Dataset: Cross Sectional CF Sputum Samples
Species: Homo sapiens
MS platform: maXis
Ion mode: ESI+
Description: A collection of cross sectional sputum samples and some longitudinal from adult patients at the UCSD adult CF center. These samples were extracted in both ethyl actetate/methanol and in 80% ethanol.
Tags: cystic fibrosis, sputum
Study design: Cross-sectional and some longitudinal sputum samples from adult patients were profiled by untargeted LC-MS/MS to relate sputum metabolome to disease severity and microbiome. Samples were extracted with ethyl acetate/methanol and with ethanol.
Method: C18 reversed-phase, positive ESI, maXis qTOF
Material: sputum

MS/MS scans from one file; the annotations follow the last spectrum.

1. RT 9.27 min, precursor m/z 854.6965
Dominant, >33% at m/z 184.0721.
Intermediate, 8-33% at m/z 185.0751 186.0780 666.4854 725.5496 [C42H78O7P+ (loss of C8H19N)] 726.5610.
Minor, <8% at m/z 86.0946 592.3653 614.3519 675.5277 [C38H76O7P+ (loss of C12H21N)].
2. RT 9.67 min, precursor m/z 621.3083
Dominant, >33% at m/z 223.0507 271.2029 279.1128 509.1835 [C25H35O7P2+ (loss of C8H16)].
Intermediate, 8-33% at m/z 213.1622 [C16H21+] 215.1413 241.0593 335.1758 453.1190 510.1912 [C25H36O7P2+•].
3. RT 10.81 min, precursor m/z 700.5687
Dominant, >33% at m/z 184.0724 264.2690 [C18H34N+].
Intermediate, 8-33% at m/z 185.0783 265.2731 282.2814 444.3335 [C24H46NO6+] 502.4942 520.5085 [C34H66NO2+ (loss of C6H12O6)] 682.5558 697.5134.
4. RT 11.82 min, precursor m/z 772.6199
Dominant, >33% at m/z 184.0732.
Intermediate, 8-33% at m/z 86.0983 89.0543 111.1159 [C8H15+] 186.0824 230.0885 300.8030 350.0188 385.2823 768.5915.
5. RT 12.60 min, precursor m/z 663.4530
Dominant, >33% at m/z 439.2029 [C26H32O4P+] 495.2654 [C30H40O4P+ (loss of C12H24)] 496.2671 551.3294 [C34H48O4P+ (loss of C8H16)] 607.3890 [C38H56O4P+ (loss of C4H8)].
Intermediate, 8-33% at m/z 383.1388 [C22H24O4P+] 552.3309 553.3344 608.3931 663.4524 [precursor].

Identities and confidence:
1 (854.6965): ether phosphatidylcholine; PC O-42:3; C50H96NO7P; [M+H]+.
2 (621.3083): Likely formula C33H50O7P2 ([M+H]+, ion C33H51O7P2+). Likely class: Benzene and substituted derivatives.
Structure candidates for C33H50O7P2 [M+H]+, most likely first: CC(C)(C)c1ccc(OP2OCC3(CO2)COP(=O)(Oc2ccc(C(C)(C)C)cc2C(C)(C)C)OC3)c(C(C)(C)C)c1 30%; CC(C)(C)c1ccc(OP2(=O)OCC3(CO2)COP(=O)(c2ccc(C(C)(C)C)cc2C(C)(C)C)OC3)c(C(C)(C)C)c1 (in silico) 4%; not listed 66%
3 (700.5687): [M+H]+ of HexCer 18:1;O2/16:0, C40H77NO8 (rule-based lipid annotation).
4 (772.6199): ether phosphatidylcholine; PC O-36:2; C44H86NO7P; [M+H]+.
5 (663.4530): Neutral formula C42H63O4P ([M+H]+); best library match Tris(2,4-di-tert-butylphenyl)phosphate, SMILES CC(C)(C)c1ccc(OP(=O)(Oc2ccc(C(C)(C)C)cc2C(C)(C)C)Oc2ccc(C(C)(C)C)cc2C(C)(C)C)c(C(C)(C)C)c1.
